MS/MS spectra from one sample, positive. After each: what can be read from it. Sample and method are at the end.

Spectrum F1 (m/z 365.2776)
365.278 = 1.000 "C19H38N2NaO3+ precursor"
329.248 = 0.018
320.088 = 0.023
307.272 = 0.454 "C17H36N2NaO+ (C2H2O2 lost)"
262.214 = 0.412 "C15H29NNaO+ (C4H9NO2 lost)"
240.233 = 0.253 "C15H30NO+ (C4H8NNaO2 lost)"
182.192 = 0.019
126.053 = 0.384 "C4H9NNaO2+"
119.984 = 0.017
109.030 = 0.016
Result: [M+Na]+ of C19H38N2O3: Lauramidopropyl betaine, CCCCCCCCCCCC(=O)NCCC[N+](C)(C)CC(=O)[O-], or an isomer much like it. Eluted at 3.9 min.
Possible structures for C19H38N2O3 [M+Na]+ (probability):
Lauramidopropyl betaine, CCCCCCCCCCCC(=O)NCCC[N+](C)(C)CC(=O)[O-], p=0.94
other, p=0.06

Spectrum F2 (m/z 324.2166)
233.154 = 0.136 "C15H21O2+ (C3H9NO2 lost)"
219.138 = 0.769 "C14H19O2+ (C4H11NO2 lost)"
191.107 = 0.119 "C12H15O2+ (C6H15NO2 lost)"
187.087 = 0.031
177.091 = 1.000 "C11H13O2+ (C7H17NO2 lost)"
159.081 = 0.023
149.096 = 0.053 "C10H13O+ (C8H17NO3 lost)"
149.060 = 0.030
121.065 = 0.074 "C8H9O+"
Result: Ion formula C18H30NO4+; adduct and structure open. Eluted at 4.5 min.

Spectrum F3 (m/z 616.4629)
447.349 = 0.046
349.261 = 0.021
291.216 = 0.051 "C15H31O5+"
233.175 = 0.165 "C12H25O4+"
175.133 = 0.486 "C9H19O3+"
159.138 = 0.022
157.122 = 0.043 "C9H17O2+"
117.091 = 1.000 "C6H13O2+"
115.075 = 0.207 "C6H11O2+"
101.096 = 0.051 "C6H13O+"
99.081 = 0.066 "C6H11O+"
97.065 = 0.030
Result: [M+NH4]+ of C30H62O11: PPG (10), CC(O)COC(C)COC(C)COC(C)COC(C)COC(C)COC(C)COC(C)COC(C)COC(C)CO, or an isomer much like it. Eluted at 4.3 min.
Possible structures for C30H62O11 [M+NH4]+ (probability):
PPG (10), CC(O)COC(C)COC(C)COC(C)COC(C)COC(C)COC(C)COC(C)COC(C)COC(C)CO, p=0.48
CC(O)COC(C)COC(C)COC(C)COC(C)COCC(C)OCC(C)OCC(C)OCC(C)OCC(C)O, p=0.10
other, p=0.42

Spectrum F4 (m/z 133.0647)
133.065 = 1.000 "C9H9O+ precursor"
123.081 = 0.201
117.960 = 0.015
105.070 = 0.479 "C8H9+ (CO lost)"
103.054 = 0.065 "C8H7+ (CH2O lost)"
98.007 = 0.042
90.001 = 0.018
89.002 = 0.047
88.022 = 0.053
87.100 = 0.033
79.054 = 0.134 "C6H7+ (C3H2O lost)"
Result: Ion formula C9H9O+; adduct and structure open. Eluted at 4.1 min.

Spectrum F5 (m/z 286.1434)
286.144 = 0.870 "C17H20NO3+ precursor"
201.055 = 1.000 "C12H9O3+ (piece *C(=O)C=CC=Cc1ccc2c(c1)OCO2)"
173.060 = 0.033 "C11H9O2+ (piece *C=CC=Cc1ccc2c(c1)OCO2)"
171.044 = 0.040 "C11H7O2+ (C6H13NO lost)"
143.049 = 0.037 "C10H7O+ (C7H13NO2 lost)"
135.044 = 0.141 "C8H7O2+ (C9H13NO lost)"
115.054 = 0.033 "C9H7+ (C8H13NO3 lost)"
112.076 = 0.054 "C6H10NO+ (piece *C(=O)N1CCCCC1)"
86.097 = 0.021 "C5H12N+ (piece *N1CCCCC1)"
84.081 = 0.026 "C5H10N+ tetrahydropyridinium (piperidine type)"
Result: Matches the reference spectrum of Piperine. Formula C17H19NO3, ion [M+H]+, structure O=C(C=CC=Cc1ccc2c(c1)OCO2)N1CCCCC1. Eluted at 4.3 min.

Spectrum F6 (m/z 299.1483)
282.280 = 0.046
165.076 = 0.145 "C6H13O5+ (C9H10O lost)"
147.065 = 0.256 "C6H11O4+ (C9H12O2 lost)"
135.081 = 1.000 "C9H11O+ (C6H12O5 lost)"
129.055 = 0.461 "C6H9O3+ (C9H14O3 lost)"
119.086 = 0.054 "C9H11+ (C6H12O6 lost)"
111.044 = 0.251 "C6H7O2+ (C9H16O4 lost)"
109.101 = 0.020
107.086 = 0.517 "C8H11+ (C7H12O6 lost)"
105.070 = 0.025
103.039 = 0.087 "C4H7O3+ (C11H16O3 lost)"
99.044 = 0.060 "C5H7O2+"
91.054 = 0.021
91.039 = 0.021
87.044 = 0.078 "C4H7O2+"
85.029 = 0.174 "C4H5O2+"
83.049 = 0.246 "C5H7O+"
81.070 = 0.022
81.034 = 0.031
Result: Likely formula C15H22O6 ([M+H]+, ion C15H23O6+). Eluted at 4.6 min.
Possible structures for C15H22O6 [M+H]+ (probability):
Cc1ccc(C2OCC(O)C(C(O)C(O)CO)O2)cc1C, p=0.11
Cc1ccc(C2OC(CO)C(O)C(C(O)CO)O2)cc1C, p=0.08
Cc1ccc(C2OCC(O)C(C(O)C(O)CO)O2)c(C)c1, p=0.06
other, p=0.75

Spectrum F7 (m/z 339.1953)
189.127 = 0.068 "C13H17O+ (C9H10O2 lost)"
171.117 = 0.430 "C13H15+ (C9H12O3 lost)"
156.094 = 0.103 "C12H12+•"
145.101 = 0.246 "C11H13+ (C11H14O3 lost)"
143.086 = 0.037
133.065 = 1.000 "C9H9O+"
119.086 = 0.125 "C9H11+"
105.070 = 0.028
Result: Ion formula C22H27O3+; adduct and structure open. Class: Benzene and substituted derivatives. Eluted at 4.6 min.

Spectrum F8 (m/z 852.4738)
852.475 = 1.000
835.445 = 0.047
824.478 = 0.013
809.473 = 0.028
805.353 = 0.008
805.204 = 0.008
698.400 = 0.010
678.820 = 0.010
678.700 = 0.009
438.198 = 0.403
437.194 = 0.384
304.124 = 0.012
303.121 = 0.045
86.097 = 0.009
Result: Unknown. Eluted at 4.4 min.

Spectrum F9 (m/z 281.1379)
147.065 = 0.079 "C6H11O4+ (C9H10O lost)"
135.080 = 1.000 "C9H11O+ (C6H10O4 lost)"
129.055 = 0.097 "C6H9O3+ (C9H12O2 lost)"
119.086 = 0.071 "C9H11+ (C6H10O5 lost)"
111.044 = 0.092 "C6H7O2+ (C9H14O3 lost)"
107.086 = 0.458 "C8H11+ (C7H10O5 lost)"
99.044 = 0.028
91.039 = 0.063 "C3H7O3+ (C12H14O2 lost)"
85.029 = 0.102 "C4H5O2+ (C11H16O3 lost)"
83.049 = 0.098 "C5H7O+ (C10H14O4 lost)"
81.034 = 0.043 "C5H5O+"
Result: Ion formula C15H21O5+; adduct and structure open. Eluted at 4.5 min.
Possible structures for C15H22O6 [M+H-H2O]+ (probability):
Cc1ccc(C2OC(CO)C(O)C(C(O)CO)O2)cc1C, p=0.09
Cc1ccc(C2OCC(O)C(C(O)C(O)CO)O2)c(C)c1, p=0.05
other, p=0.86

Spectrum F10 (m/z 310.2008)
292.227 = 0.024
233.155 = 0.074 "C15H21O2+ (C2H7NO2 lost)"
205.123 = 0.660 "C13H17O2+ (C4H11NO2 lost)"
191.107 = 0.177 "C12H15O2+ (C5H13NO2 lost)"
163.076 = 1.000 "C10H11O2+ (C7H17NO2 lost)"
149.060 = 0.026
135.080 = 0.035
84.044 = 0.050 "C4H6NO+"
80.948 = 0.021
Result: Best ion formula, uncertain: C17H28NO4+. This ion alone may not settle the call. Eluted at 4.4 min.

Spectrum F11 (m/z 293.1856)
275.201 = 0.026
237.160 = 0.219 "C13H21N2O2+ (C3H4O lost)"
237.124 = 0.158 "C12H17N2O3+ (C4H8 lost)"
205.122 = 0.053 "C13H17O2+ (C3H8N2O lost)"
181.097 = 1.000 "C9H13N2O2+ (C7H12O lost)"
163.112 = 0.431 "C11H15O+ (C5H10N2O2 lost)"
163.075 = 0.084 "C10H11O2+ (C6H14N2O lost)"
149.060 = 0.554 "C9H9O2+ (C7H16N2O lost)"
107.049 = 0.255 "C7H7O+ (C9H18N2O2 lost)"
105.034 = 0.034
89.071 = 0.714 "C3H9N2O+"
Result: Likely formula C16H24N2O3 ([M+H]+, ion C16H25N2O3+). Class: Benzene and substituted derivatives. Eluted at 4.2 min.
Possible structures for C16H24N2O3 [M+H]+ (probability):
CCC(=O)NNC(=O)CCc1ccc(O)c(C(C)(C)C)c1 (in silico), p=0.19
other, p=0.81

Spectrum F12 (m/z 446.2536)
415.211 = 0.028
281.138 = 0.047 "C15H21O5+ (C10H15NO lost)"
147.065 = 0.025
135.080 = 0.318 "C9H11O+"
133.065 = 0.137 "C9H9O+"
129.055 = 0.040 "C6H9O3+"
119.086 = 1.000 "C9H11+"
111.044 = 0.024
107.086 = 0.080 "C8H11+"
Result: Likely formula C25H32O6 ([M+NH4]+, ion C25H36NO6+). Eluted at 4.6 min.
Possible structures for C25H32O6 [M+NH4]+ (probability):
Cc1ccc(C2OC(C(O)CO)C3OC(c4ccc(C)c(C)c4)OC(C)C3O2)cc1C, p=0.13
Cc1ccc(C2OC3COC(c4ccc(C(C)C)cc4)OC3C(C(O)CO)O2)cc1C, p=0.09
Cc1ccc(C2OCC3OC(c4ccc(C(C)C)cc4)OC(C(O)CO)C3O2)cc1C, p=0.05
other, p=0.73

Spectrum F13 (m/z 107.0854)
107.086 = 1.000 "C8H11+ precursor"
105.070 = 0.389
95.049 = 0.016
91.054 = 0.773 "C7H7+ (CH4 lost)"
79.054 = 0.130 "C6H7+ (C2H4 lost)"
Result: Ion formula C8H11+; adduct and structure open. Eluted at 4.5 min.
Possible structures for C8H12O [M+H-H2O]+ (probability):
2,5-dimethylcyclohexa-2,4-dien-1-ol, CC1=CC=C(C)C(O)C1, p=0.07
1,5-dimethylcyclohexa-2,4-dien-1-ol, CC1=CC=CC(C)(O)C1, p=0.06
1,4-dimethylcyclohexa-2,4-dien-1-ol, CC1=CCC(C)(O)C=C1, p=0.05
other, p=0.82

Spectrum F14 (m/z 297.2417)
297.242 = 0.136 "C18H33O3+ precursor"
279.232 = 1.000 "C18H31O2+ (H2O lost)"
261.221 = 0.327 "C18H29O+ (2 H2O lost)"
251.201 = 0.053 "C16H27O2+ (C2H6O lost)"
250.938 = 0.120
243.211 = 0.115 "C18H27+ (3 H2O lost)"
232.929 = 0.151
179.143 = 0.073 "C12H19O+ (C6H14O2 lost)"
173.133 = 0.053
163.149 = 0.069 "C12H19+ (C6H14O3 lost)"
161.133 = 0.150 "C12H17+ (C6H16O3 lost)"
159.117 = 0.055 "C12H15+ (C6H18O3 lost)"
153.127 = 0.089 "C10H17O+ (C8H16O2 lost)"
149.133 = 0.121 "C11H17+ (C7H16O3 lost)"
147.117 = 0.116 "C11H15+ (C7H18O3 lost)"
145.102 = 0.060 "C11H13+ (C7H20O3 lost)"
137.132 = 0.077 "C10H17+ (C8H16O3 lost)"
135.117 = 0.230 "C10H15+ (C8H18O3 lost)"
133.101 = 0.084 "C10H13+ (C8H20O3 lost)"
133.065 = 0.196 "C9H9O+ (C9H24O2 lost)"
131.086 = 0.053 "C10H11+ (C8H22O3 lost)"
123.117 = 0.167 "C9H15+ (C9H18O3 lost)"
121.101 = 0.196 "C9H13+ (C9H20O3 lost)"
119.086 = 0.098 "C9H11+ (C9H22O3 lost)"
113.096 = 0.085 "C7H13O+ (C11H20O2 lost)"
109.101 = 0.313 "C8H13+ (C10H20O3 lost)"
107.086 = 0.172 "C8H11+ (C10H22O3 lost)"
99.081 = 0.067 "C6H11O+ (C12H22O2 lost)"
97.101 = 0.098 "C7H13+"
97.065 = 0.077 "C6H9O+"
95.086 = 0.468 "C7H11+"
93.070 = 0.169 "C7H9+"
85.065 = 0.182 "C5H9O+"
83.086 = 0.147 "C6H11+"
81.070 = 0.425 "C6H9+"
79.055 = 0.102 "C6H7+"
Result: Ion formula C18H33O3+; adduct and structure open. Eluted at 4.5 min.

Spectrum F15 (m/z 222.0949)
222.095 = 1.000 "C12H16NOS+ precursor"
207.071 = 0.011
189.115 = 0.081 "C12H15NO+•"
180.048 = 0.133 "C9H10NOS+ (C3H6 lost)"
179.040 = 0.265 "C9H9NOS+•"
174.092 = 0.036 "C11H12NO+ (CH4S lost)"
147.068 = 0.059 "C9H9NO+•"
146.060 = 0.018 "C9H8NO+ (C3H8S lost)"
119.049 = 0.007
Result: Likely formula C12H15NOS ([M+H]+, ion C12H16NOS+). Eluted at 3.7 min.

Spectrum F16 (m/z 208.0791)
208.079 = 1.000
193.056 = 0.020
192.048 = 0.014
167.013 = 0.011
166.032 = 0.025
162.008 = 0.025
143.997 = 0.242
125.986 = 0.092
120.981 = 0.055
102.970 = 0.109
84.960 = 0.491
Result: No confident match or formula. Eluted at 3.8 min.

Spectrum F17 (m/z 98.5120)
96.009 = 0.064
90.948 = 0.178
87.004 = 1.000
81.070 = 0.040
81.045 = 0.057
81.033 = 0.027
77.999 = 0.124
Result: No confident match or formula. Eluted at 4.4 min.

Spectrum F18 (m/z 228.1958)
228.196 = 0.142 "C13H26NO2+ precursor"
211.170 = 0.105 "C13H23O2+ (NH3 lost)"
210.186 = 0.032
193.159 = 0.305 "C13H21O+ (H2O + NH3 lost)"
175.148 = 0.704 "C13H19+ (2 H2O + NH3 lost)"
155.107 = 0.021
151.148 = 0.119 "C11H19+ (C2H7NO2 lost)"
151.112 = 0.036
149.133 = 0.086 "C11H17+ (C2H9NO2 lost)"
147.117 = 0.128 "C11H15+ (C2H11NO2 lost)"
137.096 = 0.089
135.117 = 0.071 "C10H15+ (C3H11NO2 lost)"
133.101 = 0.225 "C10H13+ (C3H13NO2 lost)"
129.091 = 0.029
125.096 = 0.029
123.117 = 0.087 "C9H15+ (C4H11NO2 lost)"
123.081 = 0.046 "C8H11O+ (C5H15NO lost)"
121.101 = 0.062 "C9H13+ (C4H13NO2 lost)"
119.086 = 0.173 "C9H11+ (C4H15NO2 lost)"
115.076 = 0.027
111.117 = 0.042 "C8H15+ (C5H11NO2 lost)"
111.081 = 0.111 "C7H11O+ (C6H15NO lost)"
109.101 = 0.643 "C8H13+ (C5H13NO2 lost)"
107.086 = 0.062 "C8H11+ (C5H15NO2 lost)"
105.070 = 0.065 "C8H9+ (C5H17NO2 lost)"
99.081 = 0.036
97.101 = 0.277 "C7H13+ (C6H13NO2 lost)"
97.065 = 0.100 "C6H9O+ (C7H17NO lost)"
95.086 = 1.000 "C7H11+ (C6H15NO2 lost)"
93.070 = 0.128 "C7H9+ (C6H17NO2 lost)"
91.054 = 0.045 "C7H7+ (C6H19NO2 lost)"
85.065 = 0.058 "C5H9O+ (C8H17NO lost)"
83.086 = 0.359 "C6H11+ (C7H15NO2 lost)"
81.070 = 0.391 "C6H9+ (C7H17NO2 lost)"
79.054 = 0.041 "C6H7+ (C7H19NO2 lost)"
Result: Ion formula C13H26NO2+; adduct and structure open. Class: Fatty Acyls. Eluted at 3.7 min.

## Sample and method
Sample origin: Homo sapiens
MS platform: Q Exactive
Clinical group: no disease reported
Extract: methanol-water (1:1)
Method: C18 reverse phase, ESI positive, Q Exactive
Material: tooth powder
Title: phase2 1000 teeth
Tags: Teeth, Stains
